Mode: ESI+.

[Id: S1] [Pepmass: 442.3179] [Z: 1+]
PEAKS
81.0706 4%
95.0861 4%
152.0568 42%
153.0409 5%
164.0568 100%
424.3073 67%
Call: Likely formula C25H39N5O2 ([M+H]+, ion C25H40N5O2+). tR 9.5 min.
Peak assignments: m/z 81.0706 C6H9+ | m/z 152.0568 C5H6N5O+ | m/z 153.0409 C5H5N4O2+ | m/z 164.0568 C6H6N5O+ | m/z 424.3073 C25H38N5O+ (loss of H2O)

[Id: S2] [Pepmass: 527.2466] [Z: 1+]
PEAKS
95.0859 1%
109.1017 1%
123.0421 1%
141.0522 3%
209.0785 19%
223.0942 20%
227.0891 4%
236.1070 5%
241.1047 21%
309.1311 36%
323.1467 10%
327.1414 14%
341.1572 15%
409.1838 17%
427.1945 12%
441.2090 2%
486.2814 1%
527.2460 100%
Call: Likely formula C24H40O11 ([M+Na]+, ion C24H40NaO11+). tR 9.5 min.
Peak assignments: m/z 141.0522 C5H10NaO3+ | m/z 209.0785 C9H14NaO4+ | m/z 223.0942 C10H16NaO4+ | m/z 227.0891 C9H16NaO5+ | m/z 241.1047 C10H18NaO5+ | m/z 309.1311 C14H22NaO6+ | m/z 323.1467 C15H24NaO6+ | m/z 327.1414 C14H24NaO7+ | m/z 341.1572 C15H26NaO7+ | m/z 409.1838 C19H30NaO8+ | m/z 427.1945 C19H32NaO9+ | m/z 527.2460 precursor

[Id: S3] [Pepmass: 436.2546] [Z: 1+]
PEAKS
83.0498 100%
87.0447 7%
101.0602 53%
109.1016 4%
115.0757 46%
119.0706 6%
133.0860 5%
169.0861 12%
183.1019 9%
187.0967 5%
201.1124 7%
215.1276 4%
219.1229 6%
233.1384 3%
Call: Likely formula C20H34O9 ([M+NH4]+, ion C20H38NO9+). tR 9.5 min.
Peak assignments: m/z 83.0498 C5H7O+ | m/z 87.0447 C4H7O2+ | m/z 101.0602 C5H9O2+ | m/z 109.1016 C8H13+ | m/z 115.0757 C6H11O2+ | m/z 119.0706 C5H11O3+ | m/z 133.0860 C6H13O3+ | m/z 169.0861 C9H13O3+ | m/z 183.1019 C10H15O3+ | m/z 187.0967 C9H15O4+ | m/z 201.1124 C10H17O4+ | m/z 215.1276 C11H19O4+ | m/z 219.1229 C10H19O5+

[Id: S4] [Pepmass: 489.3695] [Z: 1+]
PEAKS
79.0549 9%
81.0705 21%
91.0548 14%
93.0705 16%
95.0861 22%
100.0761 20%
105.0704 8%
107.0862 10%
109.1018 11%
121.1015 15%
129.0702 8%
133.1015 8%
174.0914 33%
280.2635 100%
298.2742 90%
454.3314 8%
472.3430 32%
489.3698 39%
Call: Tentative composition C29H49N2O4+. tR 9.5 min.
Peak assignments: m/z 79.0549 C6H7+ | m/z 81.0705 C6H9+ | m/z 91.0548 C7H7+ | m/z 93.0705 C7H9+ | m/z 95.0861 C7H11+ | m/z 100.0761 C5H10NO+ | m/z 105.0704 C8H9+ | m/z 107.0862 C8H11+ | m/z 109.1018 C8H13+ | m/z 121.1015 C9H13+ | m/z 129.0702 C10H9+ | m/z 133.1015 C10H13+ | m/z 174.0914 C11H12NO+ | m/z 280.2635 C18H34NO+ | m/z 298.2742 C18H36NO2+ | m/z 454.3314 C29H44NO3+ (loss of H2O + NH3) | m/z 472.3430 C29H46NO4+ (loss of NH3) | m/z 489.3698 precursor

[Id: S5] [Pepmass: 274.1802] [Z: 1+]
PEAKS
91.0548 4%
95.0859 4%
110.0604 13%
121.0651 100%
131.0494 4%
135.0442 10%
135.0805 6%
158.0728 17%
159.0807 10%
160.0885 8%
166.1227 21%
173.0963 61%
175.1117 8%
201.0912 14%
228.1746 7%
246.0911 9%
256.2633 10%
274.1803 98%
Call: Likely formula C17H23NO2 ([M+H]+, ion C17H24NO2+). Class: Phenol ethers. tR 9.5 min.
Peak assignments: m/z 91.0548 C7H7+ | m/z 110.0604 C6H8NO+ | m/z 121.0651 C8H9O+ | m/z 131.0494 C9H7O+ | m/z 135.0442 C8H7O2+ | m/z 135.0805 C9H11O+ | m/z 158.0728 C11H10O+• | m/z 159.0807 C11H11O+ | m/z 166.1227 C10H16NO+ | m/z 173.0963 C12H13O+ | m/z 175.1117 C12H15O+ (loss of C5H9NO) | m/z 201.0912 C13H13O2+ (loss of C4H11N) | m/z 228.1746 C16H22N+ (loss of CH2O2) | m/z 274.1803 precursor
Structure candidates for C17H23NO2 [M+H]+, most likely first: 6-(4-methoxyphenyl)-N-(2-methylpropyl)hexa-2,4-dienamide, COc1ccc(CC=CC=CC(=O)NCC(C)C)cc1: 0.43 | none of these: 0.57

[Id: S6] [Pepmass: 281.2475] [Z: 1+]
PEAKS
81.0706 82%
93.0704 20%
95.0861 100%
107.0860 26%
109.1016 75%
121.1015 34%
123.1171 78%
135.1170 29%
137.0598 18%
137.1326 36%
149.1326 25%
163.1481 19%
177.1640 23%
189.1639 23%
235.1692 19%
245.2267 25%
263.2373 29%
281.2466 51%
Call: Composition C18H33O2+; not identified further. Class: Fatty Acyls. tR 9.5 min.
Peak assignments: m/z 81.0706 C6H9+ | m/z 93.0704 C7H9+ | m/z 95.0861 C7H11+ | m/z 107.0860 C8H11+ | m/z 109.1016 C8H13+ | m/z 121.1015 C9H13+ | m/z 123.1171 C9H15+ | m/z 135.1170 C10H15+ | m/z 137.1326 C10H17+ | m/z 149.1326 C11H17+ | m/z 163.1481 C12H19+ | m/z 177.1640 C13H21+ | m/z 245.2267 C18H29+ (loss of 2 H2O) | m/z 263.2373 C18H31O+ (loss of H2O) | m/z 281.2466 precursor

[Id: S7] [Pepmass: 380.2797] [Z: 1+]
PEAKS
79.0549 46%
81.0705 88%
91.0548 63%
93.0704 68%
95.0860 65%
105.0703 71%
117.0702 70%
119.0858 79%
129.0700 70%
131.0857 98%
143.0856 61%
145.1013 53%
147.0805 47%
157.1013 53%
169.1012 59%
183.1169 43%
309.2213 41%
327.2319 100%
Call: Likely formula C22H34O4 ([M+NH4]+, ion C22H38NO4+). tR 9.6 min.
Peak assignments: m/z 79.0549 C6H7+ | m/z 81.0705 C6H9+ | m/z 91.0548 C7H7+ | m/z 93.0704 C7H9+ | m/z 95.0860 C7H11+ | m/z 105.0703 C8H9+ | m/z 117.0702 C9H9+ | m/z 119.0858 C9H11+ | m/z 129.0700 C10H9+ | m/z 131.0857 C10H11+ | m/z 143.0856 C11H11+ | m/z 145.1013 C11H13+ | m/z 147.0805 C10H11O+ | m/z 157.1013 C12H13+ | m/z 169.1012 C13H13+ | m/z 183.1169 C14H15+ | m/z 309.2213 C22H29O+ (loss of H9NO3) | m/z 327.2319 C22H31O2+ (loss of 2 H2O + NH3)

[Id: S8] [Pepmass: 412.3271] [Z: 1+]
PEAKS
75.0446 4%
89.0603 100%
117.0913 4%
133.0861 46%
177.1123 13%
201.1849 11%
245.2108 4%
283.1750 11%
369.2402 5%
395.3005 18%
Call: Likely formula C20H42O7 ([M+NH4]+, ion C20H46NO7+). Class: Organooxygen compounds. tR 9.6 min.
Peak assignments: m/z 75.0446 C3H7O2+ | m/z 89.0603 C4H9O2+ | m/z 133.0861 C6H13O3+ | m/z 177.1123 C8H17O4+ | m/z 201.1849 C12H25O2+ | m/z 283.1750 C12H27O7+ | m/z 395.3005 C20H43O7+ (loss of NH3)
Structure candidates for C20H42O7 [M+NH4]+, most likely first: CCCCCCCCOCCOCCOCCOCCOCCOCCO: 0.38 | CCCCC(CC)COCCOCCOCCOCCOCCOCCO: 0.04 | none of these: 0.58

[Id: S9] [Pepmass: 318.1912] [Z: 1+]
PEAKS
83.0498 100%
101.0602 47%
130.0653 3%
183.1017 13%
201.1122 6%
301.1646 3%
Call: Composition C15H28NO6+; not identified further. tR 9.6 min.
Peak assignments: m/z 83.0498 C5H7O+ | m/z 101.0602 C5H9O2+ | m/z 183.1017 C10H15O3+ | m/z 201.1122 C10H17O4+

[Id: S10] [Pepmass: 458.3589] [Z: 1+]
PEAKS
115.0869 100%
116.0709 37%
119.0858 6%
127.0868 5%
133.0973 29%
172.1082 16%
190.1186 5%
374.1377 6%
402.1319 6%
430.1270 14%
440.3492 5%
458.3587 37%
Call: Likely formula C24H47N3O5 ([M+H]+, ion C24H48N3O5+). Class: Carboxylic acids and derivatives. tR 9.7 min.
Peak assignments: m/z 115.0869 C5H11N2O+ | m/z 116.0709 C5H10NO2+ | m/z 119.0858 C9H11+ | m/z 127.0868 C6H11N2O+ | m/z 133.0973 C5H13N2O2+ | m/z 172.1082 C7H14N3O2+ | m/z 190.1186 C7H16N3O3+ | m/z 440.3492 C24H46N3O4+ (loss of H2O) | m/z 458.3587 precursor
Structure candidates for C24H47N3O5 [M+H]+, most likely first: CCCCCCCCCCCCCCC(O)CC(=O)NCC(=O)NC(CCCN)C(=O)O (in silico): 0.22 | none of these: 0.78

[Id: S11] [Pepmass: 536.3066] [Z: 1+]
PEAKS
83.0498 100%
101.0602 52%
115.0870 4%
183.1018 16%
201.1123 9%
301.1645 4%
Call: Likely formula C25H42O11 ([M+NH4]+, ion C25H46NO11+). tR 9.7 min.
Peak assignments: m/z 83.0498 C5H7O+ | m/z 101.0602 C5H9O2+ | m/z 183.1018 C10H15O3+ | m/z 201.1123 C10H17O4+ | m/z 301.1645 C15H25O6+

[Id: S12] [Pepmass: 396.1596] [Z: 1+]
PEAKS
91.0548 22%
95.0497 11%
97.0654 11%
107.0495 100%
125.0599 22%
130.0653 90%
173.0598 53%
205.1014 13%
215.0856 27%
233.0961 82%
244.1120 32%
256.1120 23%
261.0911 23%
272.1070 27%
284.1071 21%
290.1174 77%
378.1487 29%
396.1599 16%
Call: Tentative composition C26H22NO3+. tR 9.7 min.
Peak assignments: m/z 91.0548 C7H7+ | m/z 95.0497 C6H7O+ | m/z 97.0654 C6H9O+ | m/z 107.0495 C7H7O+ | m/z 125.0599 C7H9O2+ | m/z 130.0653 C9H8N+ | m/z 173.0598 C11H9O2+ | m/z 205.1014 C16H13+ | m/z 215.0856 C17H11+ | m/z 233.0961 C17H13O+ | m/z 244.1120 C18H14N+ | m/z 256.1120 C19H14N+ | m/z 261.0911 C18H13O2+ | m/z 272.1070 C19H14NO+ | m/z 284.1071 C20H14NO+ | m/z 290.1174 C19H16NO2+ | m/z 378.1487 C26H20NO2+ (loss of H2O) | m/z 396.1599 precursor

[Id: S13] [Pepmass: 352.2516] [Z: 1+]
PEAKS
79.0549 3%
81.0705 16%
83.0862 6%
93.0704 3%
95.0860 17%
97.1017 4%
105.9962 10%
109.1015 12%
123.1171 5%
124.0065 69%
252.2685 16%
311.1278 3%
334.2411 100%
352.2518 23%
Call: Likely formula C17H37NO4S ([M+H]+, ion C17H38NO4S+). Class: Organic sulfonic acids and derivatives. tR 9.7 min.
Peak assignments: m/z 81.0705 C6H9+ | m/z 83.0862 C6H11+ | m/z 95.0860 C7H11+ | m/z 97.1017 C7H13+ | m/z 105.9962 C2H4NO2S+ | m/z 109.1015 C8H13+ | m/z 123.1171 C9H15+ | m/z 124.0065 C2H6NO3S+ | m/z 252.2685 C17H34N+ (loss of H4O4S) | m/z 334.2411 C17H36NO3S+ (loss of H2O) | m/z 352.2518 precursor
Structure candidates for C17H37NO4S [M+H]+, most likely first: Capnine, CC(C)CCCCCCCCCCCC(O)C(N)CS(=O)(=O)O: 0.30 | CCCCCCCCCCCCCCC(O)C(N)CS(=O)(=O)O (in silico): 0.08 | none of these: 0.62

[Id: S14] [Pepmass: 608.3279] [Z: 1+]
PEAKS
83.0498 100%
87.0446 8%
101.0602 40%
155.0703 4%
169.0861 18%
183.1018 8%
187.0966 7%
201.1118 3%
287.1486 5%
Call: Likely formula C28H46O13 ([M+NH4]+, ion C28H50NO13+). Class: Carboxylic acids and derivatives. tR 9.7 min.
Peak assignments: m/z 83.0498 C5H7O+ | m/z 87.0446 C4H7O2+ | m/z 101.0602 C5H9O2+ | m/z 155.0703 C8H11O3+ | m/z 169.0861 C9H13O3+ | m/z 183.1018 C10H15O3+ | m/z 187.0966 C9H15O4+ | m/z 287.1486 C14H23O6+

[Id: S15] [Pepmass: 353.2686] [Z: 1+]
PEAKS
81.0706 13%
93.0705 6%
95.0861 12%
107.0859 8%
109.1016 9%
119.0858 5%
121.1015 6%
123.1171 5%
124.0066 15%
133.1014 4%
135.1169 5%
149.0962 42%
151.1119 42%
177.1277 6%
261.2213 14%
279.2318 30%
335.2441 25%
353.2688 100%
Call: Composition C21H37O4+; not identified further. tR 9.7 min.
Peak assignments: m/z 81.0706 C6H9+ | m/z 93.0705 C7H9+ | m/z 95.0861 C7H11+ | m/z 107.0859 C8H11+ | m/z 109.1016 C8H13+ | m/z 119.0858 C9H11+ | m/z 121.1015 C9H13+ | m/z 123.1171 C9H15+ | m/z 133.1014 C10H13+ | m/z 135.1169 C10H15+ | m/z 149.0962 C10H13O+ | m/z 151.1119 C10H15O+ | m/z 177.1277 C12H17O+ | m/z 261.2213 C18H29O+ (loss of C3H8O3) | m/z 279.2318 C18H31O2+ (loss of C3H6O2) | m/z 353.2688 precursor

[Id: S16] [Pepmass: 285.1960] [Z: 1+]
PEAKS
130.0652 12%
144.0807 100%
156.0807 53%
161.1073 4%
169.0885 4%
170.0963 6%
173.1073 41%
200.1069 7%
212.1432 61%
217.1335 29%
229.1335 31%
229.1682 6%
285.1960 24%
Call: Likely formula C18H24N2O ([M+H]+, ion C18H25N2O+). Class: Indoles and derivatives. tR 9.8 min.
Peak assignments: m/z 130.0652 C9H8N+ | m/z 144.0807 C10H10N+ | m/z 156.0807 C11H10N+ | m/z 170.0963 C12H12N+ | m/z 173.1073 C11H13N2+ | m/z 200.1069 C13H14NO+ (loss of C5H11N) | m/z 212.1432 C15H18N+ (loss of C3H7NO) | m/z 217.1335 C13H17N2O+ (loss of C5H8) | m/z 229.1335 C14H17N2O+ (loss of C4H8) | m/z 285.1960 precursor

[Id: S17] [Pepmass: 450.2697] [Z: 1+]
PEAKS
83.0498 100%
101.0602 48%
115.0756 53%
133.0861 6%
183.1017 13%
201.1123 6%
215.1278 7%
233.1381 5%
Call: Likely formula C21H36O9 ([M+NH4]+, ion C21H40NO9+). Class: Carboxylic acids and derivatives. tR 9.8 min.
Peak assignments: m/z 83.0498 C5H7O+ | m/z 101.0602 C5H9O2+ | m/z 115.0756 C6H11O2+ | m/z 133.0861 C6H13O3+ | m/z 183.1017 C10H15O3+ | m/z 201.1123 C10H17O4+ | m/z 215.1278 C11H19O4+ | m/z 233.1381 C11H21O5+

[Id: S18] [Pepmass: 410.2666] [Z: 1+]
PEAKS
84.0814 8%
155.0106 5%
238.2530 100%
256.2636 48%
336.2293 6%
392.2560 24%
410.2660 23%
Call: [M+H]+ of LPE O-14:1, C19H40NO6P. tR 9.8 min.
Peak assignments: m/z 84.0814 C5H10N+ | m/z 155.0106 C3H8O5P+ | m/z 238.2530 C16H32N+ | m/z 256.2636 C16H34NO+ | m/z 392.2560 C19H39NO5P+ (loss of H2O) | m/z 410.2660 precursor

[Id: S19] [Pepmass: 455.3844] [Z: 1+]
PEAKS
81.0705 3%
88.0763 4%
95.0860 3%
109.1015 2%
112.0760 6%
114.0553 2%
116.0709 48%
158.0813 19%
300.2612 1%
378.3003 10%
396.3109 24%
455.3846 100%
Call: Composition C26H51N2O4+; not identified further. Class: Carboxylic acids and derivatives. tR 9.8 min.
Peak assignments: m/z 81.0705 C6H9+ | m/z 88.0763 C4H10NO+ | m/z 95.0860 C7H11+ | m/z 112.0760 C6H10NO+ | m/z 116.0709 C5H10NO2+ | m/z 158.0813 C7H12NO3+ | m/z 378.3003 C23H40NO3+ (loss of C3H11NO) | m/z 396.3109 C23H42NO4+ (loss of C3H9N) | m/z 455.3846 precursor

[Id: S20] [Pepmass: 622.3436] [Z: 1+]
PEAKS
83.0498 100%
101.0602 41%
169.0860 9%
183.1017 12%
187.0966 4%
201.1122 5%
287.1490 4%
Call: Likely formula C29H48O13 ([M+NH4]+, ion C29H52NO13+). Class: Carboxylic acids and derivatives. tR 9.9 min.
Peak assignments: m/z 83.0498 C5H7O+ | m/z 101.0602 C5H9O2+ | m/z 169.0860 C9H13O3+ | m/z 183.1017 C10H15O3+ | m/z 201.1122 C10H17O4+

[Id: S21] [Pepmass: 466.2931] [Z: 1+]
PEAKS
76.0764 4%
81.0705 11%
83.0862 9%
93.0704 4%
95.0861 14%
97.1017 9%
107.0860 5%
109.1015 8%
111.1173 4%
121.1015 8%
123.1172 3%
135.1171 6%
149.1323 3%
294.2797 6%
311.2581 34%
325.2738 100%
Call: Level 3: LPE 17:1 | C22H44NO7P | [M+H]+. tR 9.9 min.
Peak assignments: m/z 81.0705 C6H9+ | m/z 83.0862 C6H11+ | m/z 93.0704 C7H9+ | m/z 95.0861 C7H11+ | m/z 97.1017 C7H13+ | m/z 107.0860 C8H11+ | m/z 109.1015 C8H13+ | m/z 121.1015 C9H13+ | m/z 135.1171 C10H15+ | m/z 294.2797 C19H36NO+ | m/z 311.2581 C19H35O3+ | m/z 325.2738 C20H37O3+

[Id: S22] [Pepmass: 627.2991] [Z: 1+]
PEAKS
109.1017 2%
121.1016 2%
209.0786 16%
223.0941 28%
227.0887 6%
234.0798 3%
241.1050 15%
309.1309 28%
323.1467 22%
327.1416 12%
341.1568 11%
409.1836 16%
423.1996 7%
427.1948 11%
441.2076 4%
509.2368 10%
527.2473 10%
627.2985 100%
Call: Likely formula C29H48O13 ([M+Na]+, ion C29H48NaO13+). tR 9.9 min.
Peak assignments: m/z 109.1017 C8H13+ | m/z 121.1016 C9H13+ | m/z 209.0786 C9H14NaO4+ | m/z 223.0941 C10H16NaO4+ | m/z 227.0887 C9H16NaO5+ | m/z 241.1050 C10H18NaO5+ | m/z 309.1309 C14H22NaO6+ | m/z 323.1467 C15H24NaO6+ | m/z 327.1416 C14H24NaO7+ | m/z 409.1836 C19H30NaO8+ | m/z 423.1996 C20H32NaO8+ | m/z 427.1948 C19H32NaO9+ | m/z 509.2368 C24H38NaO10+ | m/z 527.2473 C24H40NaO11+ | m/z 627.2985 precursor

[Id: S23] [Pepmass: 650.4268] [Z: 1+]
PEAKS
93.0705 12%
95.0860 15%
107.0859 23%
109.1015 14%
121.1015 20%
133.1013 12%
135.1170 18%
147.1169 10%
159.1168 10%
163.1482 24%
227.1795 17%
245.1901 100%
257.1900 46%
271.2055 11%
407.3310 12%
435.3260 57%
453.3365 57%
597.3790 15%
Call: Likely formula C36H56O9 ([M+NH4]+, ion C36H60NO9+). tR 9.9 min.
Peak assignments: m/z 93.0705 C7H9+ | m/z 95.0860 C7H11+ | m/z 107.0859 C8H11+ | m/z 109.1015 C8H13+ | m/z 121.1015 C9H13+ | m/z 133.1013 C10H13+ | m/z 135.1170 C10H15+ | m/z 147.1169 C11H15+ | m/z 159.1168 C12H15+ | m/z 163.1482 C12H19+ | m/z 227.1795 C17H23+ | m/z 245.1901 C17H25O+ | m/z 257.1900 C18H25O+ | m/z 271.2055 C19H27O+ | m/z 407.3310 C29H43O+ | m/z 453.3365 C30H45O3+ | m/z 597.3790 C36H53O7+ (loss of 2 H2O + NH3)

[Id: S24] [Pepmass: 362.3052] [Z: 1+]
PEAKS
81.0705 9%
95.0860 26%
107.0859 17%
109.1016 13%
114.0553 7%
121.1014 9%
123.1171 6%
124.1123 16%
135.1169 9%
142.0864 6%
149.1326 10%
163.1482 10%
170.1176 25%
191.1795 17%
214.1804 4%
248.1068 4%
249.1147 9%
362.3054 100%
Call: Composition C23H40NO2+; not identified further. tR 10.0 min.
Peak assignments: m/z 81.0705 C6H9+ | m/z 95.0860 C7H11+ | m/z 107.0859 C8H11+ | m/z 109.1016 C8H13+ | m/z 114.0553 C5H8NO2+ | m/z 121.1014 C9H13+ | m/z 123.1171 C9H15+ | m/z 124.1123 C8H14N+ | m/z 135.1169 C10H15+ | m/z 142.0864 C7H12NO2+ | m/z 149.1326 C11H17+ | m/z 163.1482 C12H19+ | m/z 170.1176 C9H16NO2+ | m/z 191.1795 C14H23+ | m/z 214.1804 C12H24NO2+ | m/z 362.3054 precursor

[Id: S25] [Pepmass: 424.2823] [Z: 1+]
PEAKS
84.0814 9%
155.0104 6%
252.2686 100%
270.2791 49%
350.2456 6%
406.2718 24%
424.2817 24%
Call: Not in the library, but it fragments like LPE O-16:1 offset by -14.0157 = -CH2. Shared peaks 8, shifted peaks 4. That gives C20H42NO6P ([M+H]+). Suggests one CH2 fewer (demethylated form or lower homolog). tR 10.0 min.
Peak assignments: m/z 84.0814 C5H10N+ | m/z 155.0104 C3H8O5P+ | m/z 252.2686 C17H34N+ | m/z 270.2791 C17H36NO+ | m/z 350.2456 C17H37NO4P+ (loss of C3H6O2) | m/z 406.2718 C20H41NO5P+ (loss of H2O) | m/z 424.2817 precursor

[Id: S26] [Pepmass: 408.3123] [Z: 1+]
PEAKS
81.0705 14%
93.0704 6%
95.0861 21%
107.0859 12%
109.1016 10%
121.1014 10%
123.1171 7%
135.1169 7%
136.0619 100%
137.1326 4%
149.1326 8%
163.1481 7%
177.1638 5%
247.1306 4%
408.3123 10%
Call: Likely formula C25H37N5 ([M+H]+, ion C25H38N5+). tR 10.0 min.
Peak assignments: m/z 81.0705 C6H9+ | m/z 93.0704 C7H9+ | m/z 95.0861 C7H11+ | m/z 107.0859 C8H11+ | m/z 109.1016 C8H13+ | m/z 121.1014 C9H13+ | m/z 123.1171 C9H15+ | m/z 135.1169 C10H15+ | m/z 136.0619 C5H6N5+ | m/z 149.1326 C11H17+ | m/z 163.1481 C12H19+ | m/z 177.1638 C13H21+ | m/z 408.3123 precursor
Structure candidates for C25H37N5 [M+H]+, most likely first: C=C1CCC2C(C)(C)CCCC2(C)C1CCC(C)=CCn1cnc2ncnc(N)c21 (in silico): 0.07 | CC(C)=CCCC(C)=CCCC(C)=CCCC(C)=CCn1cnc2ncnc(N)c21: 0.05 | CC(=CCn1cnc2ncnc(N)c21)CCC1(C)C(C)CCC2(C)C(C)=CCCC21 (in silico): 0.04 | CC(=CCn1cnc2ncnc(N)c21)CCC1(C)C2=CCCC(C)(C)C2CCC1C (in silico): 0.03 | none of these: 0.81

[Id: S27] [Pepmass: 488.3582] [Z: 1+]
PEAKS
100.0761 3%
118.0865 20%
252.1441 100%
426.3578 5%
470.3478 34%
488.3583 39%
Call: Tentative composition C26H50NO7+. tR 10.0 min.
Peak assignments: m/z 118.0865 C5H12NO2+ | m/z 252.1441 C10H22NO6+ | m/z 426.3578 C25H48NO4+ (loss of CH2O3) | m/z 470.3478 C26H48NO6+ (loss of H2O) | m/z 488.3583 precursor

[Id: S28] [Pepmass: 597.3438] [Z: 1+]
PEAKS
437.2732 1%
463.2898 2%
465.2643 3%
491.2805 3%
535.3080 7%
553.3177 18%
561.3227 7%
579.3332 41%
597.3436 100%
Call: Level 4: C29H41FN10O3 | [M+H]+. tR 10.0 min.
Peak assignments: m/z 465.2643 C23H30FN10+ | m/z 491.2805 C25H32FN10+ | m/z 553.3177 C27H38FN10O2+ (loss of C2H4O) | m/z 561.3227 C29H38FN10O+ (loss of 2 H2O) | m/z 579.3332 C29H40FN10O2+ (loss of H2O) | m/z 597.3436 precursor

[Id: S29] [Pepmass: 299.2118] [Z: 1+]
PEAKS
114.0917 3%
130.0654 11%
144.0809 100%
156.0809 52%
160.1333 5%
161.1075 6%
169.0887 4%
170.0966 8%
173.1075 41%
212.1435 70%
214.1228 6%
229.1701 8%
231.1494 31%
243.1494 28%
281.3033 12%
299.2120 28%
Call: Likely formula C19H26N2O ([M+H]+, ion C19H27N2O+). Class: Indoles and derivatives. tR 10.0 min.
Peak assignments: m/z 130.0654 C9H8N+ | m/z 144.0809 C10H10N+ | m/z 156.0809 C11H10N+ | m/z 161.1075 C10H13N2+ | m/z 170.0966 C12H12N+ | m/z 173.1075 C11H13N2+ | m/z 212.1435 C15H18N+ (loss of C4H9NO) | m/z 214.1228 C14H16NO+ (loss of C5H11N) | m/z 229.1701 C15H21N2+ (loss of C4H6O) | m/z 231.1494 C14H19N2O+ (loss of C5H8) | m/z 243.1494 C15H19N2O+ (loss of C4H8) | m/z 299.2120 precursor

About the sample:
Source given for the study: environmental samples
Acquired on: Q Exactive
Preparation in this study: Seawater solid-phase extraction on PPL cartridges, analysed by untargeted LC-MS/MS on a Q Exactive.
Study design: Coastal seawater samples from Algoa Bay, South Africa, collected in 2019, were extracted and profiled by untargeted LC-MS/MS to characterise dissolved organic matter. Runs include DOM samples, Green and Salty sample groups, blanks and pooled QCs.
Material: coastal sea water DOM
Extract: PPL solid-phase extraction
Study: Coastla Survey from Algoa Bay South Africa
